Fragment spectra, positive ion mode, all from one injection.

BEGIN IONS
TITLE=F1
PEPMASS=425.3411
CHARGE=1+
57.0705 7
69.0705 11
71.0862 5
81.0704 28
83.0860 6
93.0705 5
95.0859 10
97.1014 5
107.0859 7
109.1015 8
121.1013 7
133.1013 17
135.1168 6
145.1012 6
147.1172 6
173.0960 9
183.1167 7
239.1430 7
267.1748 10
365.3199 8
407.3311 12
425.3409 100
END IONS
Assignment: The ion is C29H45O2+. RT 635 s.
Fragment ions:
- 425.3409 = C29H45O2+ precursor
- 407.3311 = C29H43O+ (loss of H2O)
- 365.3199 = C27H41+ (loss of C2H4O2)
- 267.1748 = C19H23O+ (loss of C10H22O)
- 239.1430 = C17H19O+ (loss of C12H26O)
- 183.1167 = C14H15+
- 173.0960 = C12H13O+
- 109.1015 = C8H13+
- 107.0859 = C8H11+
- 97.1014 = C7H13+
- 95.0859 = C7H11+
- 93.0705 = C7H9+
- 83.0860 = C6H11+
- 81.0704 = C6H9+
- 71.0862 = C5H11+
- 69.0705 = C5H9+
- 57.0705 = C4H9+

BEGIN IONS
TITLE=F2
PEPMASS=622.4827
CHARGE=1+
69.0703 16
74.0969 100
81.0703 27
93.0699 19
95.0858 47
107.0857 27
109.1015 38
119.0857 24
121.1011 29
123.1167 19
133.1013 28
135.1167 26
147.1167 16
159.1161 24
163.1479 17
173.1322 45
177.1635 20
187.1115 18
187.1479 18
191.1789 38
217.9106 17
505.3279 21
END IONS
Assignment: The ion is C40H64NO4+. Likely class: Prenol lipids. RT 637 s.
Fragment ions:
- 191.1789 = C14H23+
- 187.1479 = C14H19+
- 187.1115 = C13H15O+
- 177.1635 = C13H21+
- 163.1479 = C12H19+
- 119.0857 = C9H11+
- 109.1015 = C8H13+
- 107.0857 = C8H11+
- 95.0858 = C7H11+
- 93.0699 = C7H9+
- 81.0703 = C6H9+
- 69.0703 = C5H9+

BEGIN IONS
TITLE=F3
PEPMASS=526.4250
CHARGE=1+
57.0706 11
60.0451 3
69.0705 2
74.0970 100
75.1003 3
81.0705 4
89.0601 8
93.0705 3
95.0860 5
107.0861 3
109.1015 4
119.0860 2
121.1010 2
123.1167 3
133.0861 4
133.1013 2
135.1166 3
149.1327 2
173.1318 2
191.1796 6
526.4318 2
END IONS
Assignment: The ion is C34H56NO3+. RT 634 s.
Fragment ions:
- 526.4318 = C34H56NO3+ precursor
- 191.1796 = C14H23+
- 109.1015 = C8H13+
- 95.0860 = C7H11+
- 74.0970 = C4H12N+
- 57.0706 = C4H9+

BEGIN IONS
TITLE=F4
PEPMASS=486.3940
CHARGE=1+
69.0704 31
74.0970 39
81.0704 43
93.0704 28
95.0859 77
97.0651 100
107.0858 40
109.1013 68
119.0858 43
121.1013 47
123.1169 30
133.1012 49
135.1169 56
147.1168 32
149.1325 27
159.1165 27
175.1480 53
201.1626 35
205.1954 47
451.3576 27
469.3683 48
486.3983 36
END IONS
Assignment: Best ion formula, uncertain: C31H52NO3+. RT 638 s.
Fragment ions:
- 486.3983 = C31H52NO3+ precursor
- 469.3683 = C31H49O3+ (loss of NH3)
- 451.3576 = C31H47O2+ (loss of H2O + NH3)
- 205.1954 = C15H25+
- 175.1480 = C13H19+
- 119.0858 = C9H11+
- 109.1013 = C8H13+
- 107.0858 = C8H11+
- 97.0651 = C6H9O+
- 95.0859 = C7H11+
- 93.0704 = C7H9+
- 81.0704 = C6H9+
- 74.0970 = C4H12N+
- 69.0704 = C5H9+

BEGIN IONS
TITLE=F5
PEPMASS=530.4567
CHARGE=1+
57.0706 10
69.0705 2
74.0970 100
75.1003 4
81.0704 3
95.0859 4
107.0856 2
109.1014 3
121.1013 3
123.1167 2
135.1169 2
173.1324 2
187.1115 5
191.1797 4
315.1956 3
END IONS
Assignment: The ion is C34H60NO3+. RT 633 s.
Fragment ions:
- 191.1797 = C14H23+
- 187.1115 = C13H15O+
- 95.0859 = C7H11+
- 57.0706 = C4H9+

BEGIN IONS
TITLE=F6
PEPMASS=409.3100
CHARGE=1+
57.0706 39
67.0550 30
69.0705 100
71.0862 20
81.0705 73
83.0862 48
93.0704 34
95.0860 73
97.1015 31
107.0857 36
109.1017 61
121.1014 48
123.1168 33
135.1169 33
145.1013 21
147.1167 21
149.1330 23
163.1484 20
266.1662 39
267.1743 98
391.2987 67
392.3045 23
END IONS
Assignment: The ion is C28H41O2+. Likely class: Steroids and steroid derivatives. RT 649 s.
Fragment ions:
- 267.1743 = C19H23O+ (loss of C9H18O)
- 266.1662 = C19H22O+•
- 163.1484 = C12H19+
- 109.1017 = C8H13+
- 107.0857 = C8H11+
- 97.1015 = C7H13+
- 95.0860 = C7H11+
- 93.0704 = C7H9+
- 83.0862 = C6H11+
- 81.0705 = C6H9+
- 71.0862 = C5H11+
- 69.0705 = C5H9+
- 67.0550 = C5H7+
- 57.0706 = C4H9+

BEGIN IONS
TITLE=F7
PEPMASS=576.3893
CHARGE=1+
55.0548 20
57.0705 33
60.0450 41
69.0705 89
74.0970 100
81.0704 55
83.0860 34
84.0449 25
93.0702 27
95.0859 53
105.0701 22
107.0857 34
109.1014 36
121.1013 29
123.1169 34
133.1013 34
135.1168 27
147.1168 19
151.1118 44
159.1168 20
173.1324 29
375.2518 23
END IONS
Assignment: The ion is C33H54NO7+. RT 635 s.
Fragment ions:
- 151.1118 = C10H15O+
- 109.1014 = C8H13+
- 107.0857 = C8H11+
- 105.0701 = C8H9+
- 95.0859 = C7H11+
- 93.0702 = C7H9+
- 83.0860 = C6H11+
- 81.0704 = C6H9+
- 69.0705 = C5H9+
- 57.0705 = C4H9+
- 55.0548 = C4H7+

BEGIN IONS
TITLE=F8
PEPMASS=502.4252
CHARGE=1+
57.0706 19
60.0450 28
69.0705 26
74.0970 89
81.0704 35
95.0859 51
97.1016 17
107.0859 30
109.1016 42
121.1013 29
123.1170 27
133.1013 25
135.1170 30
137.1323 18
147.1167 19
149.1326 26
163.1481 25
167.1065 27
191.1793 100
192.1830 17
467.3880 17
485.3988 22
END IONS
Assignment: The ion is C32H56NO3+. RT 652 s.
Fragment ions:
- 485.3988 = C32H53O3+ (loss of NH3)
- 467.3880 = C32H51O2+ (loss of H2O + NH3)
- 191.1793 = C14H23+
- 167.1065 = C10H15O2+
- 163.1481 = C12H19+
- 137.1323 = C10H17+
- 109.1016 = C8H13+
- 107.0859 = C8H11+
- 97.1016 = C7H13+
- 95.0859 = C7H11+
- 81.0704 = C6H9+
- 69.0705 = C5H9+
- 57.0706 = C4H9+

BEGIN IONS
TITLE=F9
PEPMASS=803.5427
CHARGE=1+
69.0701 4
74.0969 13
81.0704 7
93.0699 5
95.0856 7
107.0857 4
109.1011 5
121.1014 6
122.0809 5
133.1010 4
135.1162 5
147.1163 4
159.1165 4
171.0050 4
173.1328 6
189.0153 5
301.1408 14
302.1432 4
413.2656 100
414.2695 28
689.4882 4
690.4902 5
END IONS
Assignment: The ion is C48H76NaO8+. Likely class: Benzene and substituted derivatives. RT 642 s.
Fragment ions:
- 413.2656 = C24H38NaO4+
- 301.1408 = C16H22NaO4+
- 189.0153 = C8H6NaO4+
- 109.1011 = C8H13+
- 107.0857 = C8H11+
- 95.0856 = C7H11+
- 93.0699 = C7H9+
- 81.0704 = C6H9+

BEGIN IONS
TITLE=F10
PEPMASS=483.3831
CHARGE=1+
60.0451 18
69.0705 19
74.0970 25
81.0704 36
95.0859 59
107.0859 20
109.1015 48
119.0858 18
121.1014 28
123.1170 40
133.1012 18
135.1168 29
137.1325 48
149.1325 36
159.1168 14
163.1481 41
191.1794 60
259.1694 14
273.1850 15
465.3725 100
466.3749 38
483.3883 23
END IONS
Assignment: Ion C32H51O3+, likely [M+H]+ of C32H50O3; structure open. RT 648 s.
Chance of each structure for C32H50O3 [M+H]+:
- C=C(C)C1CCC2(C=CC(=O)O)CCC3(C)C(CCC4C5(C)CCC(O)C(C)(C)C5CCC43C)C12 0.10
- CCC(=O)C12CCC3(C)C(CCC4C5(C)CCC(O)C(C)(C)C5CCC43C)C1=C(C(C)C)C(=O)C2 0.04
- none of these 0.86
Fragment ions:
- 483.3883 = C32H51O3+ precursor
- 465.3725 = C32H49O2+ (loss of H2O)
- 273.1850 = C18H25O2+
- 259.1694 = C17H23O2+
- 191.1794 = C14H23+
- 163.1481 = C12H19+
- 137.1325 = C10H17+
- 119.0858 = C9H11+
- 109.1015 = C8H13+
- 107.0859 = C8H11+
- 95.0859 = C7H11+
- 81.0704 = C6H9+
- 69.0705 = C5H9+

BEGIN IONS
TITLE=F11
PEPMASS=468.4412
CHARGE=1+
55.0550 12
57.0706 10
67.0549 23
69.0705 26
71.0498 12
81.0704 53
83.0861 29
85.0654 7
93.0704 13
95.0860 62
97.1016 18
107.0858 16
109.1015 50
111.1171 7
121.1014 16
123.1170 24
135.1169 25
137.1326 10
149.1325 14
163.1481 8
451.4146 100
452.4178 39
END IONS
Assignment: Ion C29H58NO3+, likely [M+NH4]+ of C29H54O3; structure open. RT 646 s.
Fragment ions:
- 451.4146 = C29H55O3+ (loss of NH3)
- 163.1481 = C12H19+
- 137.1326 = C10H17+
- 111.1171 = C8H15+
- 109.1015 = C8H13+
- 107.0858 = C8H11+
- 97.1016 = C7H13+
- 95.0860 = C7H11+
- 93.0704 = C7H9+
- 85.0654 = C5H9O+
- 83.0861 = C6H11+
- 81.0704 = C6H9+
- 71.0498 = C4H7O+
- 69.0705 = C5H9+
- 67.0549 = C5H7+
- 57.0706 = C4H9+
- 55.0550 = C4H7+

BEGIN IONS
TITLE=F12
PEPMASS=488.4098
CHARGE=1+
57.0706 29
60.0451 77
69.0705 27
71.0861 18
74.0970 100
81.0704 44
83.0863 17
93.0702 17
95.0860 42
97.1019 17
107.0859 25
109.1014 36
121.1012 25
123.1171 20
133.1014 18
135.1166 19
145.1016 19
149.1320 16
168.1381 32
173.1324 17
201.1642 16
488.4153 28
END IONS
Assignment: The ion is C31H54NO3+. RT 650 s.
Fragment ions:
- 488.4153 = C31H54NO3+ precursor
- 201.1642 = C15H21+
- 168.1381 = C10H18NO+
- 109.1014 = C8H13+
- 107.0859 = C8H11+
- 97.1019 = C7H13+
- 95.0860 = C7H11+
- 93.0702 = C7H9+
- 83.0863 = C6H11+
- 81.0704 = C6H9+
- 71.0861 = C5H11+
- 69.0705 = C5H9+
- 57.0706 = C4H9+

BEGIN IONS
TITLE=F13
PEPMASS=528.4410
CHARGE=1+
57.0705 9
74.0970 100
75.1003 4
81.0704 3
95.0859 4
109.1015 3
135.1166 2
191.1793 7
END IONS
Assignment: The ion is C34H58NO3+. RT 634 s.
Fragment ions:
- 191.1793 = C14H23+
- 74.0970 = C4H12N+
- 57.0705 = C4H9+

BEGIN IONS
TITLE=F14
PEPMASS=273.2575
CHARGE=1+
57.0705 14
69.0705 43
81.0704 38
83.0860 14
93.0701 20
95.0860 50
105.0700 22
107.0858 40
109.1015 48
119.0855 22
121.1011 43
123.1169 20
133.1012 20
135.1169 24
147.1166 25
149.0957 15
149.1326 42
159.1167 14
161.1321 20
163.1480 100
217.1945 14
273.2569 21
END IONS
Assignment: The ion is C20H33+. RT 648 s.
Fragment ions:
- 273.2569 = C20H33+ precursor
- 217.1945 = C16H25+ (loss of C4H8)
- 163.1480 = C12H19+ (loss of C8H14)
- 119.0855 = C9H11+ (loss of C11H22)
- 109.1015 = C8H13+ (loss of C12H20)
- 107.0858 = C8H11+ (loss of C12H22)
- 105.0700 = C8H9+ (loss of C12H24)
- 95.0860 = C7H11+ (loss of C13H22)
- 93.0701 = C7H9+ (loss of C13H24)
- 83.0860 = C6H11+ (loss of C14H22)
- 81.0704 = C6H9+ (loss of C14H24)
- 69.0705 = C5H9+
- 57.0705 = C4H9+

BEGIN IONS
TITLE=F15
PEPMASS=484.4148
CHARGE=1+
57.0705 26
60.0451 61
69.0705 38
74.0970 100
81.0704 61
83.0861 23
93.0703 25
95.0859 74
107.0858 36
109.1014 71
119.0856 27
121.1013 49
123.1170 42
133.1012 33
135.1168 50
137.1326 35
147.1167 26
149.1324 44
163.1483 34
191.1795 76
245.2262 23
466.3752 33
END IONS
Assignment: The ion is C32H54NO2+. Likely class: Prenol lipids. RT 647 s.
Fragment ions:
- 245.2262 = C18H29+
- 191.1795 = C14H23+
- 163.1483 = C12H19+
- 137.1326 = C10H17+
- 119.0856 = C9H11+
- 109.1014 = C8H13+
- 107.0858 = C8H11+
- 95.0859 = C7H11+
- 93.0703 = C7H9+
- 83.0861 = C6H11+
- 81.0704 = C6H9+
- 74.0970 = C4H12N+
- 69.0705 = C5H9+
- 60.0451 = C2H6NO+
- 57.0705 = C4H9+

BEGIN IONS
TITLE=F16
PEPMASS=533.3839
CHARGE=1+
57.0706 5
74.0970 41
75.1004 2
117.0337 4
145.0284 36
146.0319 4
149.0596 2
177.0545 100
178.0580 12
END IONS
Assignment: No annotation. RT 647 s.

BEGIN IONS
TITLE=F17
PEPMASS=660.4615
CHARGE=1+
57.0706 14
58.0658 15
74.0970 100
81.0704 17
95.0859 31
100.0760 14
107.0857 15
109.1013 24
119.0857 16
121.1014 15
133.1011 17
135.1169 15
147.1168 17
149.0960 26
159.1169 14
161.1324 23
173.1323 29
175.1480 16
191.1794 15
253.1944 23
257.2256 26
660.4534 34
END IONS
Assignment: The ion is C40H63NNaO5+. This ion alone may not settle the call. RT 633 s.
Fragment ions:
- 660.4534 = C40H63NNaO5+ precursor
- 253.1944 = C19H25+
- 191.1794 = C14H23+
- 175.1480 = C13H19+
- 149.0960 = C10H13O+
- 119.0857 = C9H11+
- 109.1013 = C8H13+
- 107.0857 = C8H11+
- 100.0760 = C5H10NO+
- 95.0859 = C7H11+
- 81.0704 = C6H9+
- 74.0970 = C4H12N+
- 58.0658 = C3H8N+
- 57.0706 = C4H9+

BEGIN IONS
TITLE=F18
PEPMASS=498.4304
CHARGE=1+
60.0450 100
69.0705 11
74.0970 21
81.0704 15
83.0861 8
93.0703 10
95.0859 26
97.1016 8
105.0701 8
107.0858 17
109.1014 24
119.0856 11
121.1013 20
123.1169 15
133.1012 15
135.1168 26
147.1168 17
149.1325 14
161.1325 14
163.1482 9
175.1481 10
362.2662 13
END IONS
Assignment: The ion is C33H56NO2+. RT 652 s.
Fragment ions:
- 175.1481 = C13H19+
- 163.1482 = C12H19+
- 119.0856 = C9H11+
- 109.1014 = C8H13+
- 107.0858 = C8H11+
- 105.0701 = C8H9+
- 97.1016 = C7H13+
- 95.0859 = C7H11+
- 93.0703 = C7H9+
- 83.0861 = C6H11+
- 81.0704 = C6H9+
- 74.0970 = C4H12N+
- 69.0705 = C5H9+
- 60.0450 = C2H6NO+

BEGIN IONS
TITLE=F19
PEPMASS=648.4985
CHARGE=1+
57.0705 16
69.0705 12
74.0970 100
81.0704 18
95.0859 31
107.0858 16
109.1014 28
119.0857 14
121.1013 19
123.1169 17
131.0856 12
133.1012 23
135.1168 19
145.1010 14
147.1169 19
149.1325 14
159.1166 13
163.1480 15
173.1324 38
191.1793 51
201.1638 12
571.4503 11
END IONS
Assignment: The ion is C42H66NO4+. RT 652 s.
Fragment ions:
- 571.4503 = C40H59O2+ (loss of C2H7NO2)
- 201.1638 = C15H21+
- 191.1793 = C14H23+
- 163.1480 = C12H19+
- 119.0857 = C9H11+
- 109.1014 = C8H13+
- 107.0858 = C8H11+
- 95.0859 = C7H11+
- 81.0704 = C6H9+
- 69.0705 = C5H9+
- 57.0705 = C4H9+

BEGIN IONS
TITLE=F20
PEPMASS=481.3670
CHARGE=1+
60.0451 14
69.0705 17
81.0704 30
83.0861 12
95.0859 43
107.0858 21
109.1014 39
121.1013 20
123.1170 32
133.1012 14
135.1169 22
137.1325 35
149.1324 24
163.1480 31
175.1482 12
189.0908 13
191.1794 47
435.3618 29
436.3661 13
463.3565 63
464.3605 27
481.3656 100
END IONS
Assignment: The ion is C32H49O3+. Likely class: Prenol lipids. RT 650 s.
Fragment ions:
- 481.3656 = C32H49O3+ precursor
- 463.3565 = C32H47O2+ (loss of H2O)
- 435.3618 = C31H47O+ (loss of CH2O2)
- 191.1794 = C14H23+
- 189.0908 = C12H13O2+
- 175.1482 = C13H19+
- 163.1480 = C12H19+
- 137.1325 = C10H17+
- 109.1014 = C8H13+
- 107.0858 = C8H11+
- 95.0859 = C7H11+
- 83.0861 = C6H11+
- 81.0704 = C6H9+
- 69.0705 = C5H9+

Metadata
Source given for the study: environmental samples
Instrument: Q Exactive HF
Study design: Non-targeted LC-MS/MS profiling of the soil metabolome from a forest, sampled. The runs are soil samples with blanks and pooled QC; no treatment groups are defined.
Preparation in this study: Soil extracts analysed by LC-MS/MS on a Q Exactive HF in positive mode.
Material: forest soil
Method: positive mode LC-MS/MS, Q Exactive HF
Setting: forest
Dataset: Tuebingen Forest Soil Meta-Metabolome
